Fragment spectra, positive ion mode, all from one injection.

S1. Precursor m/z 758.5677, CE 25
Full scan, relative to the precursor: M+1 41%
strong, above 25% of base peak: 184.073 [C5H15NO4P+] | weak, below 5%: 86.097 125.000 301.230 758.570 [C42H81NO8P+ (precursor)]
ID: [M+H]+ of PC 34:2, C42H80NO8P. Observed at 1357 s.

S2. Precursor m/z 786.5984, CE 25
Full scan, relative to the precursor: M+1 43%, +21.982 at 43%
strong, above 25% of base peak: 184.073 [C5H15NO4P+] | medium, 5-25%: 786.604 [C44H85NO8P+ (precursor)] | weak, below 5%: 86.097 [C5H12N+] 125.000 301.217 508.595
ID: Fragments are those of a phosphatidylcholine. Mass fits PC 36:2, C44H84NO8P, as [M+H]+. Observed at 1357 s.

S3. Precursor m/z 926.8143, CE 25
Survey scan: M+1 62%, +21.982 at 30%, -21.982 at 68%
strong, above 25% of base peak: 81.070 [C6H9+] 83.086 [C6H11+] 95.086 [C7H11+] 123.117 [C9H15+] 301.230 599.498 601.515 627.534 [C41H71O4+] 629.552 [C41H73O4+] | medium, 5-25%: 605.549 [C39H73O4+]
ID: The ion is C59H108NO6+. Class: Glycerolipids. Observed at 1358 s.

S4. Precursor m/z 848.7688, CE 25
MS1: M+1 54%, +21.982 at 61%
strong, above 25% of base peak: 551.502 575.502 [C37H67O4+] | medium, 5-25%: 81.070 [C6H9+] 83.086 [C6H11+] 95.086 [C7H11+] 109.101 [C8H13+] 239.237 [C16H31O+] 549.487 [C35H65O4+] 577.517 [C37H69O4+] | weak, below 5%: 184.073
ID: triacylglycerol; TG 50:2; C53H98O6; [M+NH4]+. Observed at 1358 s.

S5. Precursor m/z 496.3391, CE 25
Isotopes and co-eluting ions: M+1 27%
strong, above 25% of base peak: 104.107 [C5H14NO+] 184.073 [C5H15NO4P+] 496.339 [C24H51NO7P+ (precursor)] | medium, 5-25%: 133.086 283.175 478.329 [C24H49NO6P+ (H2O lost)] | weak, below 5%: 86.097 89.061 301.225 440.204
ID: [M+H]+ of LPC 16:0, C24H50NO7P (rule-based lipid annotation). Observed at 1358 s.

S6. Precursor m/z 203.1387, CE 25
strong, above 25% of base peak: 203.139 [C9H19N2O3+ (precursor)] | medium, 5-25%: 98.060 [C5H8NO+ (C4H11NO2 lost)] 144.066 [C6H10NO3+ (C3H9N lost)] | weak, below 5%: 90.071 144.896 200.851
ID: The ion is C9H19N2O3+. Observed at 1358 s.

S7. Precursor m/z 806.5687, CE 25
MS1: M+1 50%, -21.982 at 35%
strong, above 25% of base peak: 184.073 [C5H15NO4P+] | weak, below 5%: 86.097 125.000 301.215 806.569 [C46H81NO8P+ (precursor)]
ID: [M+H]+ of PC 38:6, C46H80NO8P. Observed at 1359 s.

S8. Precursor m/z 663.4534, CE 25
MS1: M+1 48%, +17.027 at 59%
strong, above 25% of base peak: 495.265 [C30H40O4P+ (C12H24 lost)] 551.328 [C34H48O4P+ (C8H16 lost)] 607.391 [C38H56O4P+ (C4H8 lost)] | medium, 5-25%: 439.203 [C26H32O4P+] 663.451 [C42H64O4P+ (precursor)] | weak, below 5%: 228.155 341.305 342.308 383.141 [C22H24O4P+] 607.505
ID: Neutral formula C42H63O4P ([M+H]+); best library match Tris(2,4-di-tert-butylphenyl)phosphate, SMILES CC(C)(C)c1ccc(OP(=O)(Oc2ccc(C(C)(C)C)cc2C(C)(C)C)Oc2ccc(C(C)(C)C)cc2C(C)(C)C)c(C(C)(C)C)c1. (Organic acids and derivatives > Organic phosphoric acids and derivatives). Observed at 1359 s.

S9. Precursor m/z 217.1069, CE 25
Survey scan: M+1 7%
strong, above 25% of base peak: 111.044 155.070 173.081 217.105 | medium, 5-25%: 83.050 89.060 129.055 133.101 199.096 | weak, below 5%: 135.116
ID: No confident match or formula. Observed at 1359 s.

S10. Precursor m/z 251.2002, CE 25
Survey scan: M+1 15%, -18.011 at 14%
strong, above 25% of base peak: 81.070 [C6H9+ (C10H18O2 lost)] 95.086 [C7H11+ (C9H16O2 lost)] 107.086 [C8H11+ (C8H16O2 lost)] 109.102 [C8H13+ (C8H14O2 lost)] 121.102 [C9H13+ (C7H14O2 lost)] 215.179 [C16H23+ (2 H2O lost)] 233.190 [C16H25O+ (H2O lost)] 251.201 [C16H27O2+ (precursor)] | medium, 5-25%: 119.086 [C9H11+ (C7H16O2 lost)] 135.117 [C10H15+ (C6H12O2 lost)]
ID: The ion is C16H27O2+. Observed at 1360 s.

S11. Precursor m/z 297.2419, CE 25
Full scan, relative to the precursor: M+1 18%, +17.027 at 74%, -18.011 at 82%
strong, above 25% of base peak: 95.086 [C7H11+] 279.232 [C18H31O2+ (H2O lost)] | medium, 5-25%: 93.070 [C7H9+] 109.101 [C8H13+ (C10H20O3 lost)] 121.101 [C9H13+ (C9H20O3 lost)] 123.116 [C9H15+ (C9H18O3 lost)] 135.116 [C10H15+ (C8H18O3 lost)] 243.209 261.219 297.244 [C18H33O3+ (precursor)]
ID: The ion is C18H33O3+. Observed at 1360 s.

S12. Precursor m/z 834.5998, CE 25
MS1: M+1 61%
strong, above 25% of base peak: 184.073 [C5H15NO4P+] | weak, below 5%: 85.985 86.097 125.000 174.163 301.203 301.242 550.871 561.477 834.595 [C48H85NO8P+ (precursor)]
ID: [M+H]+ of PC 40:6, C48H84NO8P (rule-based lipid annotation). Only the total of carbons and double bonds is known. Observed at 1361 s.

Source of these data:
Sample origin: Mus musculus
Instrument: Thermo Q Exactive Plus Orbitrap
Study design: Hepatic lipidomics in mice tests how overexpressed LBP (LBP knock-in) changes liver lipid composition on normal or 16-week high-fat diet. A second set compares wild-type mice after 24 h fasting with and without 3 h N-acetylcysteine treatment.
Run details: method: positive mode, reversed phase C18; material: liver; genotype: wild type; treatment: 24 h fasting, no NAC; chromatography: Reversed phase; ACQUITY UPLC CSH C18 (100 x 2.1mm,1.7um)
Study: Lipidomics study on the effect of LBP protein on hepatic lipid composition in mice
